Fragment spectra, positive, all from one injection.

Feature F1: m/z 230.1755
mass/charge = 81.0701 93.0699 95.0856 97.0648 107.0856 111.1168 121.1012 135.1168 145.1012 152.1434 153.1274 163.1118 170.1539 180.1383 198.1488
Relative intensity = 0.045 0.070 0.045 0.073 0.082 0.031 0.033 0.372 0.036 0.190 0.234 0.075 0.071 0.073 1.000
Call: Likely formula C12H23NO3 ([M+H]+, ion C12H24NO3+). Likely class: Fatty Acyls. (p = 1.00). tR 7.4 min.
Peaks: 81.0701 C6H9+; 93.0699 C7H9+; 95.0856 C7H11+; 97.0648 C6H9O+; 107.0856 C8H11+; 135.1168 C10H15+ loss of C2H9NO3; 152.1434 C10H18N+ loss of C2H6O3; 153.1274 C10H17O+ loss of C2H7NO2; 163.1118 C11H15O+ loss of CH9NO2; 170.1539 C10H20NO+ loss of C2H4O2; 180.1383 C11H18NO+ loss of CH6O2; 198.1488 C11H20NO2+ loss of CH4O

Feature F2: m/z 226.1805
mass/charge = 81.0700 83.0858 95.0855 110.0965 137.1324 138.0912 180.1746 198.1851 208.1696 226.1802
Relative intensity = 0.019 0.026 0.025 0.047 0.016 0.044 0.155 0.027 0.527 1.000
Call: Likely formula C13H23NO2 ([M+H]+, ion C13H24NO2+). (p = 0.87). tR 7.5 min.
Peaks: 83.0858 C6H11+; 95.0855 C7H11+; 110.0965 C7H12N+; 138.0912 C8H12NO+ loss of C5H12O; 180.1746 C12H22N+ loss of CH2O2; 198.1851 C12H24NO+ loss of CO; 208.1696 C13H22NO+ loss of H2O; 226.1802 C13H24NO2+ (precursor)

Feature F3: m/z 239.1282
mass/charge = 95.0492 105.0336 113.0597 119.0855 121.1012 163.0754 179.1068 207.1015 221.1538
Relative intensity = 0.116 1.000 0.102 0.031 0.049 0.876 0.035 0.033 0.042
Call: Likely formula C13H18O4 ([M+H]+, ion C13H19O4+). Likely class: Benzene and substituted derivatives. (p = 0.98). tR 7.5 min.
Peaks: 95.0492 C6H7O+; 105.0336 C7H5O+; 113.0597 C6H9O2+; 121.1012 C9H13+; 163.0754 C10H11O2+ loss of C3H8O2

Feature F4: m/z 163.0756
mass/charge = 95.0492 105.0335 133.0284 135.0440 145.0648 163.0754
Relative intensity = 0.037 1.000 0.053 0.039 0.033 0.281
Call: Ion formula C10H11O2+; adduct and structure open. (p = 1.00). tR 7.5 min.
Peaks: 105.0335 C7H5O+ loss of C3H6O; 133.0284 C8H5O2+ loss of C2H6; 163.0754 C10H11O2+ (precursor)

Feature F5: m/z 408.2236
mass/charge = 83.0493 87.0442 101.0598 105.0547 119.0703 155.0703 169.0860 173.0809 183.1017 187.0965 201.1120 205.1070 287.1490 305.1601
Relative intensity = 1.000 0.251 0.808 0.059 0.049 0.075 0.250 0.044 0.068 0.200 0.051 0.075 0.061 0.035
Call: Likely formula C18H30O9 ([M+NH4]+, ion C18H34NO9+). Likely class: Carboxylic acids and derivatives. (p = 0.98). tR 7.6 min.
Peaks: 83.0493 C5H7O+; 87.0442 C4H7O2+; 101.0598 C5H9O2+; 105.0547 C4H9O3+; 119.0703 C5H11O3+; 155.0703 C8H11O3+; 169.0860 C9H13O3+; 173.0809 C8H13O4+; 183.1017 C10H15O3+; 187.0965 C9H15O4+; 201.1120 C10H17O4+; 205.1070 C9H17O5+; 287.1490 C14H23O6+

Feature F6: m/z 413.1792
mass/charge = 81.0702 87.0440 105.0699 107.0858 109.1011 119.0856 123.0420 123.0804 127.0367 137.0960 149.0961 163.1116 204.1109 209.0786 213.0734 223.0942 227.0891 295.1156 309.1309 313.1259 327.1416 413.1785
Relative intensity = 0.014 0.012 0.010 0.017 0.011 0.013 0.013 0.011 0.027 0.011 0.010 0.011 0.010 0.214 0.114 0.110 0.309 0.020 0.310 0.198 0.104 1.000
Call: Likely formula C18H30O9 ([M+Na]+, ion C18H30NaO9+). (p = 0.96). tR 7.6 min.
Peaks: 81.0702 C6H9+; 107.0858 C8H11+; 119.0856 C9H11+; 123.0420 C5H8NaO2+; 127.0367 C4H8NaO3+; 209.0786 C9H14NaO4+; 213.0734 C8H14NaO5+; 223.0942 C10H16NaO4+; 227.0891 C9H16NaO5+; 295.1156 C13H20NaO6+; 309.1309 C14H22NaO6+; 313.1259 C13H22NaO7+; 327.1416 C14H24NaO7+ loss of C4H6O2; 413.1785 C18H30NaO9+ (precursor)
Ranked candidates for C18H30O9 [M+Na]+: CCOC(=O)CC(C)OC(=O)CC(C)OC(=O)CC(C)OC(=O)CC(C)O (in silico): 19%; not listed: 81%

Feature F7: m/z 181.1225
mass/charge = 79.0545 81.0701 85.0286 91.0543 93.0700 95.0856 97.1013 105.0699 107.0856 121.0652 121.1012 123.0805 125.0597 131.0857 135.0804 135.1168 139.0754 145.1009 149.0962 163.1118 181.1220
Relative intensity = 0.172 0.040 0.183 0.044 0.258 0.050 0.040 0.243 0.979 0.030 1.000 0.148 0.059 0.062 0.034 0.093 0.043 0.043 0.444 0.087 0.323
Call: Ion formula C11H17O2+; adduct and structure open. (p = 1.00). tR 7.6 min.
Peaks: 79.0545 C6H7+; 81.0701 C6H9+; 85.0286 C4H5O2+ loss of C7H12; 91.0543 C7H7+ loss of C4H10O2; 93.0700 C7H9+ loss of C4H8O2; 95.0856 C7H11+ loss of C4H6O2; 105.0699 C8H9+ loss of C3H8O2; 107.0856 C8H11+ loss of C3H6O2; 121.1012 C9H13+ loss of C2H4O2; 123.0805 C8H11O+ loss of C3H6O; 125.0597 C7H9O2+ loss of C4H8; 131.0857 C10H11+ loss of CH6O2; 135.1168 C10H15+ loss of CH2O2; 139.0754 C8H11O2+ loss of C3H6; 145.1009 C11H13+ loss of 2 H2O; 149.0962 C10H13O+ loss of CH4O; 163.1118 C11H15O+ loss of H2O; 181.1220 C11H17O2+ (precursor)

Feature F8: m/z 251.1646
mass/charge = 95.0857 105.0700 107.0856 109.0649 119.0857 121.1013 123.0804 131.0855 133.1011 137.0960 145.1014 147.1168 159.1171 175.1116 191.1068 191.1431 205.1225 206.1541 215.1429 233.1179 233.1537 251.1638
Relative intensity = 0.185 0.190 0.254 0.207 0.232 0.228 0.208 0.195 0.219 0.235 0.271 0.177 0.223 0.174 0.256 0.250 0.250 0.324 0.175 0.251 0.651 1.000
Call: Likely formula C15H22O3 ([M+H]+, ion C15H23O3+). (p = 0.90). tR 7.6 min.
Peaks: 95.0857 C7H11+; 105.0700 C8H9+; 107.0856 C8H11+; 109.0649 C7H9O+; 119.0857 C9H11+; 121.1013 C9H13+; 123.0804 C8H11O+; 131.0855 C10H11+; 133.1011 C10H13+; 137.0960 C9H13O+; 145.1014 C11H13+; 147.1168 C11H15+; 159.1171 C12H15+ loss of C3H8O3; 175.1116 C12H15O+ loss of C3H8O2; 191.1068 C12H15O2+ loss of C3H8O; 191.1431 C13H19O+ loss of C2H4O2; 205.1225 C13H17O2+ loss of C2H6O; 215.1429 C15H19O+ loss of 2 H2O; 233.1537 C15H21O2+ loss of H2O; 251.1638 C15H23O3+ (precursor)

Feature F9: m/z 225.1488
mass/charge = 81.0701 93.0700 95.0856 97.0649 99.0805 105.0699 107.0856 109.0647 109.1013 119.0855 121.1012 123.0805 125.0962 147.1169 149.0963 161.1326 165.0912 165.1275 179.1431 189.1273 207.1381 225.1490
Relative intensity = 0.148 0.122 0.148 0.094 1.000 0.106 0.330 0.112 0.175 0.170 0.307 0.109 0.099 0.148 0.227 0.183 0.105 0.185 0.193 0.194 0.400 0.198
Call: Likely formula C13H20O3 ([M+H]+, ion C13H21O3+). (p = 0.90). tR 7.6 min.
Peaks: 81.0701 C6H9+; 93.0700 C7H9+; 95.0856 C7H11+; 97.0649 C6H9O+; 99.0805 C6H11O+; 105.0699 C8H9+; 107.0856 C8H11+; 109.0647 C7H9O+; 109.1013 C8H13+; 119.0855 C9H11+; 121.1012 C9H13+; 123.0805 C8H11O+; 125.0962 C8H13O+; 147.1169 C11H15+ loss of C2H6O3; 149.0963 C10H13O+ loss of C3H8O2; 161.1326 C12H17+ loss of CH2O2 + H2O; 165.0912 C10H13O2+ loss of C3H8O; 165.1275 C11H17O+ loss of C2H4O2; 179.1431 C12H19O+ loss of CH2O2; 189.1273 C13H17O+ loss of 2 H2O; 207.1381 C13H19O2+ loss of H2O; 225.1490 C13H21O3+ (precursor)

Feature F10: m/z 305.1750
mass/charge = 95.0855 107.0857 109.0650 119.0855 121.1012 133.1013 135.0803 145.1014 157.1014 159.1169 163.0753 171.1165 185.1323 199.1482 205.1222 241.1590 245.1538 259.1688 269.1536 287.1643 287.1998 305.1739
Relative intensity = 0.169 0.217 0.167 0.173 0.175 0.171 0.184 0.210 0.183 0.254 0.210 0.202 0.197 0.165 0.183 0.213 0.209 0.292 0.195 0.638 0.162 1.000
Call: Ion formula C18H25O4+; adduct and structure open. (p = 1.00). tR 7.7 min.
Peaks: 95.0855 C7H11+; 107.0857 C8H11+; 109.0650 C7H9O+; 119.0855 C9H11+; 121.1012 C9H13+; 133.1013 C10H13+; 135.0803 C9H11O+; 145.1014 C11H13+; 157.1014 C12H13+; 159.1169 C12H15+; 163.0753 C10H11O2+; 171.1165 C13H15+; 185.1323 C14H17+; 199.1482 C15H19+; 205.1222 C13H17O2+; 241.1590 C17H21O+ loss of CH2O2 + H2O; 245.1538 C16H21O2+ loss of C2H4O2; 259.1688 C17H23O2+ loss of CH2O2; 269.1536 C18H21O2+ loss of 2 H2O; 287.1643 C18H23O3+ loss of H2O; 305.1739 C18H25O4+ (precursor)

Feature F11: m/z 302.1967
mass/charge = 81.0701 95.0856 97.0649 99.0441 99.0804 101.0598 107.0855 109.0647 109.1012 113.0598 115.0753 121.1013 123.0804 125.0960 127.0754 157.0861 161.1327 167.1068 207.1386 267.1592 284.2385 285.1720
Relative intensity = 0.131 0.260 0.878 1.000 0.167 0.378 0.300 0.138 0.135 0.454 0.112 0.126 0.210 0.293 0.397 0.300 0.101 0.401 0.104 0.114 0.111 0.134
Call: Ion formula C15H28NO5+; adduct and structure open. (p = 0.98). tR 7.7 min.
Peaks: 81.0701 C6H9+; 95.0856 C7H11+; 97.0649 C6H9O+; 99.0441 C5H7O2+; 99.0804 C6H11O+; 101.0598 C5H9O2+; 107.0855 C8H11+; 109.0647 C7H9O+; 109.1012 C8H13+; 113.0598 C6H9O2+; 115.0753 C6H11O2+; 121.1013 C9H13+; 123.0804 C8H11O+; 125.0960 C8H13O+; 127.0754 C7H11O2+; 157.0861 C8H13O3+; 161.1327 C12H17+; 167.1068 C10H15O2+; 207.1386 C13H19O2+ loss of C2H9NO3; 267.1592 C15H23O4+ loss of H2O + NH3

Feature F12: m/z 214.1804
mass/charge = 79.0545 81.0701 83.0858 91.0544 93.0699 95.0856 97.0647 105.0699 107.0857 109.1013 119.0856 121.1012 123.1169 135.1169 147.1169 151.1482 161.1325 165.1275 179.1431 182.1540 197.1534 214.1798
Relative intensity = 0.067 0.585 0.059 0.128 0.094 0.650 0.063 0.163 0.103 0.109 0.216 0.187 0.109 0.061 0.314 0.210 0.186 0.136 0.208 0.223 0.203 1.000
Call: Ion formula C12H24NO2+; adduct and structure open. (p = 1.00). tR 7.7 min.
Peaks: 79.0545 C6H7+; 81.0701 C6H9+; 83.0858 C6H11+; 91.0544 C7H7+; 93.0699 C7H9+; 95.0856 C7H11+; 97.0647 C6H9O+; 105.0699 C8H9+; 107.0857 C8H11+; 109.1013 C8H13+; 119.0856 C9H11+ loss of C3H13NO2; 121.1012 C9H13+ loss of C3H11NO2; 123.1169 C9H15+ loss of C3H9NO2; 135.1169 C10H15+ loss of C2H9NO2; 147.1169 C11H15+ loss of CH9NO2; 151.1482 C11H19+ loss of CH5NO2; 161.1325 C12H17+ loss of 2 H2O + NH3; 165.1275 C11H17O+ loss of CH7NO; 179.1431 C12H19O+ loss of H2O + NH3; 182.1540 C11H20NO+ loss of CH4O; 197.1534 C12H21O2+ loss of NH3; 214.1798 C12H24NO2+ (precursor)

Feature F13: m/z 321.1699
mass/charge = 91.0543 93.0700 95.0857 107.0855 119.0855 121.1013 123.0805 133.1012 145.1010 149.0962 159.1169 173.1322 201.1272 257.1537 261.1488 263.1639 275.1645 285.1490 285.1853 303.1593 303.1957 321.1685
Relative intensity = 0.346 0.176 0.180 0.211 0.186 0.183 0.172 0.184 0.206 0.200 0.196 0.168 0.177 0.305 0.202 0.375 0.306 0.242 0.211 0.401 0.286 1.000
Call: Likely formula C18H24O5 ([M+H]+, ion C18H25O5+). (p = 0.71). tR 7.7 min.
Peaks: 91.0543 C7H7+; 93.0700 C7H9+; 95.0857 C7H11+; 107.0855 C8H11+; 119.0855 C9H11+; 121.1013 C9H13+; 123.0805 C8H11O+; 133.1012 C10H13+; 145.1010 C11H13+; 149.0962 C10H13O+; 159.1169 C12H15+; 173.1322 C13H17+; 201.1272 C14H17O+; 257.1537 C17H21O2+ loss of CH2O2 + H2O; 261.1488 C16H21O3+ loss of C2H4O2; 263.1639 C16H23O3+ loss of C2H2O2; 275.1645 C17H23O3+ loss of CH2O2; 285.1490 C18H21O3+ loss of 2 H2O; 303.1593 C18H23O4+ loss of H2O; 321.1685 C18H25O5+ (precursor)

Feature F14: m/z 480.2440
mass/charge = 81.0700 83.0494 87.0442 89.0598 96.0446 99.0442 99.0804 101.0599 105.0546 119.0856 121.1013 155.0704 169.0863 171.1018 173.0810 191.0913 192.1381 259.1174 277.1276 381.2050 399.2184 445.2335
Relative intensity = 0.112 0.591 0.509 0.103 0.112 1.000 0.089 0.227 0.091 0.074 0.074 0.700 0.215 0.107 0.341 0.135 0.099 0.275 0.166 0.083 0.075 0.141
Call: Likely formula C21H34O11 ([M+NH4]+, ion C21H38NO11+). (p = 0.97). tR 7.9 min.
Peaks: 81.0700 C6H9+; 83.0494 C5H7O+; 87.0442 C4H7O2+; 89.0598 C4H9O2+; 99.0442 C5H7O2+; 99.0804 C6H11O+; 101.0599 C5H9O2+; 105.0546 C4H9O3+; 119.0856 C9H11+; 121.1013 C9H13+; 155.0704 C8H11O3+; 169.0863 C9H13O3+; 171.1018 C9H15O3+; 173.0810 C8H13O4+; 191.0913 C8H15O5+; 192.1381 C12H18NO+; 259.1174 C12H19O6+; 277.1276 C12H21O7+

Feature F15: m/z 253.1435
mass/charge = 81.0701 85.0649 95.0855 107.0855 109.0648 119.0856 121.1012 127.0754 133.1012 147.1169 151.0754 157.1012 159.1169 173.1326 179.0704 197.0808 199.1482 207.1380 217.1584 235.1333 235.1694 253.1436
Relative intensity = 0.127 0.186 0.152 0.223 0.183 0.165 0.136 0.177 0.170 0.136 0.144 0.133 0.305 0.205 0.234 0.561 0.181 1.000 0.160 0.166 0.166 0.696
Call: Likely formula C14H20O4 ([M+H]+, ion C14H21O4+). (p = 0.89). tR 8.0 min.
Peaks: 81.0701 C6H9+; 85.0649 C5H9O+; 95.0855 C7H11+; 107.0855 C8H11+; 109.0648 C7H9O+; 119.0856 C9H11+; 121.1012 C9H13+; 127.0754 C7H11O2+; 133.1012 C10H13+; 147.1169 C11H15+; 151.0754 C9H11O2+; 157.1012 C12H13+ loss of C2H8O4; 159.1169 C12H15+ loss of C2H6O4; 173.1326 C13H17+ loss of CH4O4; 179.0704 C10H11O3+ loss of C4H10O; 197.0808 C10H13O4+ loss of C4H8; 207.1380 C13H19O2+ loss of CH2O2; 235.1333 C14H19O3+ loss of H2O; 253.1436 C14H21O4+ (precursor)

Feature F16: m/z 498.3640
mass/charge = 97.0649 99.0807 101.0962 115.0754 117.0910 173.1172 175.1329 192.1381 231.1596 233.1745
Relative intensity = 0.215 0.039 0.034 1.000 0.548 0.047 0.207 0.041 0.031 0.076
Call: Likely formula C24H48O9 ([M+NH4]+, ion C24H52NO9+). (p = 0.91). tR 8.0 min.
Peaks: 97.0649 C6H9O+; 115.0754 C6H11O2+; 117.0910 C6H13O2+; 173.1172 C9H17O3+; 175.1329 C9H19O3+; 192.1381 C12H18NO+; 233.1745 C12H25O4+

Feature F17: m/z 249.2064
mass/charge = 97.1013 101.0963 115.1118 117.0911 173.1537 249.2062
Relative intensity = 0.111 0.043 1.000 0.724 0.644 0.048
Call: Ion formula C13H29O4+; adduct and structure open. Likely class: Organooxygen compounds. (p = 1.00). tR 8.0 min.
Peaks: 97.1013 C7H13+; 101.0963 C6H13O+; 115.1118 C7H15O+; 117.0911 C6H13O2+; 173.1537 C10H21O2+ loss of C3H8O2; 249.2062 C13H29O4+ (precursor)

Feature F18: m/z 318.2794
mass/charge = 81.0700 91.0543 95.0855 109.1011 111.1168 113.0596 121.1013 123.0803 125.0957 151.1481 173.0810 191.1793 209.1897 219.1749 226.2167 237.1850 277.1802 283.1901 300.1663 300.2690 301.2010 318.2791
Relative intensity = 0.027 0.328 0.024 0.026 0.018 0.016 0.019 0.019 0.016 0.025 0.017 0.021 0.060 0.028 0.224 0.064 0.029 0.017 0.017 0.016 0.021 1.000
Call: Ion formula C21H36NO+; adduct and structure open. (p = 1.00). tR 8.0 min.
Peaks: 81.0700 C6H9+; 91.0543 C7H7+; 95.0855 C7H11+; 109.1011 C8H13+; 111.1168 C8H15+; 121.1013 C9H13+; 123.0803 C8H11O+; 125.0957 C8H13O+; 151.1481 C11H19+; 191.1793 C14H23+; 209.1897 C14H25O+; 219.1749 C15H23O+ loss of C6H13N; 226.2167 C14H28NO+ loss of C7H8; 300.2690 C21H34N+ loss of H2O; 318.2791 C21H36NO+ (precursor)

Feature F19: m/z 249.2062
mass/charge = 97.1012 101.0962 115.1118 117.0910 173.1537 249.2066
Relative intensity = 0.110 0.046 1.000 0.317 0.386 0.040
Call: Ion formula C13H29O4+; adduct and structure open. Likely class: Organooxygen compounds. (p = 1.00). tR 8.1 min.
Peaks: 97.1012 C7H13+; 101.0962 C6H13O+; 115.1118 C7H15O+; 117.0910 C6H13O2+; 173.1537 C10H21O2+ loss of C3H8O2; 249.2066 C13H29O4+ (precursor)

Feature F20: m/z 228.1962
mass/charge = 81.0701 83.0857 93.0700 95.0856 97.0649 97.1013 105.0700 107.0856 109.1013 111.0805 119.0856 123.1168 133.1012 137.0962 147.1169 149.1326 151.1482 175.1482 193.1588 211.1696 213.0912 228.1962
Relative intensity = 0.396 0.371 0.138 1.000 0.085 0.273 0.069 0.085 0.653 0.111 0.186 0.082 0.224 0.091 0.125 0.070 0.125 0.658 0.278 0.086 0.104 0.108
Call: Ion formula C13H26NO2+; adduct and structure open. Likely class: Fatty Acyls. (p = 1.00). tR 8.2 min.
Peaks: 81.0701 C6H9+; 83.0857 C6H11+; 93.0700 C7H9+; 95.0856 C7H11+; 97.0649 C6H9O+; 97.1013 C7H13+; 105.0700 C8H9+; 107.0856 C8H11+; 109.1013 C8H13+; 111.0805 C7H11O+; 119.0856 C9H11+; 123.1168 C9H15+; 133.1012 C10H13+ loss of C3H13NO2; 147.1169 C11H15+ loss of C2H11NO2; 149.1326 C11H17+ loss of C2H9NO2; 151.1482 C11H19+ loss of C2H7NO2; 175.1482 C13H19+ loss of 2 H2O + NH3; 193.1588 C13H21O+ loss of H2O + NH3; 211.1696 C13H23O2+ loss of NH3; 228.1962 C13H26NO2+ (precursor)

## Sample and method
Source given for the study: environmental samples
MS platform: Q Exactive
Preparation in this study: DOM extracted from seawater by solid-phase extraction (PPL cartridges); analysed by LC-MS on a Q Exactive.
Setting: coral reef
Extract: solid-phase extraction (PPL)
Method: Q Exactive LC-MS
Material: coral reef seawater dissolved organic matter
Project: DOM - Curacao Coral Reef
Accession: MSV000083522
